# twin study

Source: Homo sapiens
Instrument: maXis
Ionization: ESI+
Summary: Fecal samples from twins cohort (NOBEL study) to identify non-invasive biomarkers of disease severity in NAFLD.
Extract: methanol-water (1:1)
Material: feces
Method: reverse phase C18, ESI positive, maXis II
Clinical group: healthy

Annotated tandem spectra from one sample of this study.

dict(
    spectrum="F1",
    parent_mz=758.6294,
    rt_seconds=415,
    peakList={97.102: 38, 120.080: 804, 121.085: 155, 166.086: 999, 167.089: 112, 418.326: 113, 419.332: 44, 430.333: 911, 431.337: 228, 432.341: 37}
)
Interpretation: Unassigned.

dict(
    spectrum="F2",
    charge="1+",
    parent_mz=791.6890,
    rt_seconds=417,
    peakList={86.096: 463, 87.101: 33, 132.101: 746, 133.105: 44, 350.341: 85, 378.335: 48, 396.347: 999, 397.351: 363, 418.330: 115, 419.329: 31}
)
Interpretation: Composition C48H91N2O6+; not identified further. Likely class: Carboxylic acids and derivatives. Estimated probability 0.98.
Annotated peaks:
- 418.330 C26H44NO3+
- 396.347 C24H46NO3+
- 378.335 C24H44NO2+
- 350.341 C23H44NO+
- 132.101 C6H14NO2+
- 86.096 C5H12N+

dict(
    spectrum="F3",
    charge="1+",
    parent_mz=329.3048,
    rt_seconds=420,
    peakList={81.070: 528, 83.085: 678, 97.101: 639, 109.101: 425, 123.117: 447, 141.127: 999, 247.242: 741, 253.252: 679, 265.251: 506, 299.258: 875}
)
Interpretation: Ion C20H41O3+, likely [M+H]+ of C20H40O3; structure open. Likely class: Fatty Acyls. Estimated probability 0.90.
Annotated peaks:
- 299.258 C18H35O3+ (loss of C2H6)
- 265.251 C18H33O+ (loss of C2H8O2)
- 253.252 C17H33O+ (loss of C3H8O2)
- 247.242 C18H31+ (loss of C2H10O3)
- 141.127 C9H17O+
- 123.117 C9H15+
- 109.101 C8H13+
- 97.101 C7H13+
- 83.085 C6H11+
- 81.070 C6H9+

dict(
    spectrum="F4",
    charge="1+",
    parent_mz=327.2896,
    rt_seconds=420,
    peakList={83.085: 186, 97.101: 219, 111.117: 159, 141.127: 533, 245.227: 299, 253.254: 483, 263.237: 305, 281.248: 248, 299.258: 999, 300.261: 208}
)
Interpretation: Ion C20H39O3+, likely [M+H]+ of C20H38O3; structure open. Likely class: Fatty Acyls. Estimated probability 0.98.
Structure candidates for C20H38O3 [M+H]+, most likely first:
- ethyl 10-oxooctadecanoate, CCCCCCCCC(=O)CCCCCCCCC(=O)OCC: 25%
- not listed: 75%
Annotated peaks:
- 299.258 C18H35O3+ (loss of C2H4)
- 281.248 C18H33O2+ (loss of C2H6O)
- 263.237 C18H31O+ (loss of C2H8O2)
- 253.254 C17H33O+ (loss of C3H6O2)
- 245.227 C18H29+ (loss of C2H10O3)
- 141.127 C9H17O+
- 111.117 C8H15+
- 97.101 C7H13+
- 83.085 C6H11+

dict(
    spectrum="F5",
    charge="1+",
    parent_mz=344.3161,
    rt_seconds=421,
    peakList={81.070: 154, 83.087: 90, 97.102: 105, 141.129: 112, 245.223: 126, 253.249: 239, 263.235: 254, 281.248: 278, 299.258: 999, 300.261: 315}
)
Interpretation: Composition C20H42NO3+; not identified further. Estimated probability 0.92.
Annotated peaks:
- 299.258 C18H35O3+ (loss of C2H7N)
- 281.248 C18H33O2+ (loss of C2H9NO)
- 263.235 C18H31O+ (loss of C2H11NO2)
- 97.102 C7H13+
- 81.070 C6H9+

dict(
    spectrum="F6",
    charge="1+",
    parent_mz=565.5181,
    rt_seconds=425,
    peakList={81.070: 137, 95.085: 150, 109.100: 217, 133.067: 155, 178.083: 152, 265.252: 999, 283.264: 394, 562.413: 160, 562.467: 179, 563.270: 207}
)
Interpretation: Composition C36H69O4+; not identified further. Likely class: Fatty Acyls. Estimated probability 0.99.
Annotated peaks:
- 283.264 C18H35O2+
- 265.252 C18H33O+
- 95.085 C7H11+
- 81.070 C6H9+

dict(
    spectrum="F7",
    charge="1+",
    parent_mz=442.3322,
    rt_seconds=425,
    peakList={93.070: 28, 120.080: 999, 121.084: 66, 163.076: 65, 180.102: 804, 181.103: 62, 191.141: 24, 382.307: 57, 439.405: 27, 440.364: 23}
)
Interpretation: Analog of FA 18:2 amide of phenylalanine; mass difference +14.0157, +CH2. Formula C28H43NO3, [M+H]+. Most simply one more CH2 (methylated form or homolog), position undetermined.
Annotated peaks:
- 180.102 C10H14NO2+
- 163.076 C10H11O2+
- 120.080 C8H10N+
- 93.070 C7H9+

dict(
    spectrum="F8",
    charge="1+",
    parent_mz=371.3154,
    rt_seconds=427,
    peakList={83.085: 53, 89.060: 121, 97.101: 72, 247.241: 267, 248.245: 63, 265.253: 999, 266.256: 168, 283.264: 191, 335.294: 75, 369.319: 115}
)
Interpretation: Ion C22H43O4+, likely [M+H]+ of C22H42O4; structure open. Likely class: Fatty Acyls. Estimated probability 0.98.
Structure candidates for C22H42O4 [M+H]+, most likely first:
- 12-butanoyloxyoctadecanoic acid, CCCCCCC(CCCCCCCCCCC(=O)O)OC(=O)CCC: 9%
- 9-butanoyloxyoctadecanoic acid, CCCCCCCCCC(CCCCCCCC(=O)O)OC(=O)CCC: 6%
- not listed: 85%
Annotated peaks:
- 335.294 C22H39O2+ (loss of 2 H2O)
- 283.264 C18H35O2+ (loss of C4H8O2)
- 265.253 C18H33O+
- 97.101 C7H13+
- 83.085 C6H11+
